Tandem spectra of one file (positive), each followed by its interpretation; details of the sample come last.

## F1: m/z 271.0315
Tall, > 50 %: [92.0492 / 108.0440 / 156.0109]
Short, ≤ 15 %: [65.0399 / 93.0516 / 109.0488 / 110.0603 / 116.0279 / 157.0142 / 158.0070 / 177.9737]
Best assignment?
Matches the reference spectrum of sulfamethizole. Formula C9H10N4O2S2, ion [M+H]+, structure Cc1nnc(NS(=O)(=O)c2ccc(N)cc2)s1. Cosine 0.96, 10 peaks. Observed at 137 s.

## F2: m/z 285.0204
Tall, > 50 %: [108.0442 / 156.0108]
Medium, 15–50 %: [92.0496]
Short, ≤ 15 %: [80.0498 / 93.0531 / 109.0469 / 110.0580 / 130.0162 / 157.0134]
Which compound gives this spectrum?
C10H9ClN4O2S, seen as [M+H]+. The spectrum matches Sulfachloropyridazine, Nc1ccc(S(=O)(=O)Nc2ccc(Cl)nn2)cc1 (MSI level 2). Isomers are not excluded. Observed at 157 s.

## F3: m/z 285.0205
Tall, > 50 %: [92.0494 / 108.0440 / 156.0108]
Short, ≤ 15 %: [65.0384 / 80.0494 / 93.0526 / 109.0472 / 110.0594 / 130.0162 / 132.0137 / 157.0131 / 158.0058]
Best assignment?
Level 2: Sulfachloropyridazine | C10H9ClN4O2S | [M+H]+ | Clc1ccc(NS(=O)(=O)c2ccc(N)cc2)nn1. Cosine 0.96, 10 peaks. Observed at 159 s.

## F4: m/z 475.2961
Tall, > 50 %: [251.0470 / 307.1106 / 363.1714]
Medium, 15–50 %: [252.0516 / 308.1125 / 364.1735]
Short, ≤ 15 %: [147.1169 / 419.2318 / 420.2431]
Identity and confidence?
C28H44O4P+; most likely C28H43O4P as [M+H]+. No structure assigned. Class: Organic phosphoric acids and derivatives. Observed at 453 s.
Ranked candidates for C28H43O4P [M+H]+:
- 30% bis(2,4-ditert-butylphenyl) hydrogen phosphate, CC(C)(C)c1ccc(OP(=O)(O)Oc2ccc(C(C)(C)C)cc2C(C)(C)C)c(C(C)(C)C)c1
- 7% bis(2,6-ditert-butylphenyl) hydrogen phosphate, CC(C)(C)c1cccc(C(C)(C)C)c1OP(=O)(O)Oc1c(C(C)(C)C)cccc1C(C)(C)C
- 4% CC(C)(C)CC(C)(C)c1ccc(OP(=O)(O)Oc2ccc(C(C)(C)CC(C)(C)C)cc2)cc1
- 3% bis(3,5-ditert-butylphenyl) hydrogen phosphate, CC(C)(C)c1cc(OP(=O)(O)Oc2cc(C(C)(C)C)cc(C(C)(C)C)c2)cc(C(C)(C)C)c1
- 56% not listed

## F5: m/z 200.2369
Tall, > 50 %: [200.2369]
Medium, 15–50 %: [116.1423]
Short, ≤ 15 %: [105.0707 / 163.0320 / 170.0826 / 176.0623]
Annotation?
The ion is C13H30N+. Class: Organonitrogen compounds. Observed at 564 s.

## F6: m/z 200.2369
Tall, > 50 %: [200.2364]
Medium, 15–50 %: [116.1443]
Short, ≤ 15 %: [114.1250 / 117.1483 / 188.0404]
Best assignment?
The ion is C13H30N+. Class: Organonitrogen compounds. Observed at 566 s.

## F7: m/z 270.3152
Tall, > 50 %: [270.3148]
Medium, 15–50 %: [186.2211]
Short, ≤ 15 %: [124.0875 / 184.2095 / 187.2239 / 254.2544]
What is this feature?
The ion is C18H40N+. Class: Organonitrogen compounds. Observed at 609 s.

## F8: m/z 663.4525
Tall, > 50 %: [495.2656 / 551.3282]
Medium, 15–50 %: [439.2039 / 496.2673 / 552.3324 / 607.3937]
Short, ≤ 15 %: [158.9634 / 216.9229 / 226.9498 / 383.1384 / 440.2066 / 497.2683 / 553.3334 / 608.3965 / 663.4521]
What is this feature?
C42H63O4P, seen as [M+H]+. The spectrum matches Tris(2,4-di-tert-butylphenyl)phosphate, CC(C)(C)c1ccc(OP(=O)(Oc2ccc(C(C)(C)C)cc2C(C)(C)C)Oc2ccc(C(C)(C)C)cc2C(C)(C)C)c(C(C)(C)C)c1 (MSI level 2). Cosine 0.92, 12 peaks. Observed at 638 s.

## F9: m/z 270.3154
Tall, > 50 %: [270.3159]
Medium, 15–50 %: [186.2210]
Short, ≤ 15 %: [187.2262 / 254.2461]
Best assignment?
The ion is C18H40N+. Observed at 639 s.

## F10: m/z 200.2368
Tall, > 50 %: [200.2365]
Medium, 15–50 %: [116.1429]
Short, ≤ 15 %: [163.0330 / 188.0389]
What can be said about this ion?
The ion is C13H30N+. Class: Organonitrogen compounds. Observed at 669 s.

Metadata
Acquired on: maXis
Preparation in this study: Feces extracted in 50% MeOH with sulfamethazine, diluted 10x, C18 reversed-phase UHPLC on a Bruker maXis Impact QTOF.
Sample: run type: standard; material: standard mix; method: C18 RP-UHPLC, Bruker maXis Impact
Project: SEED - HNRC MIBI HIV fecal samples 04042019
Tags: CMI, SEED, HIV, fecal, Human
Repository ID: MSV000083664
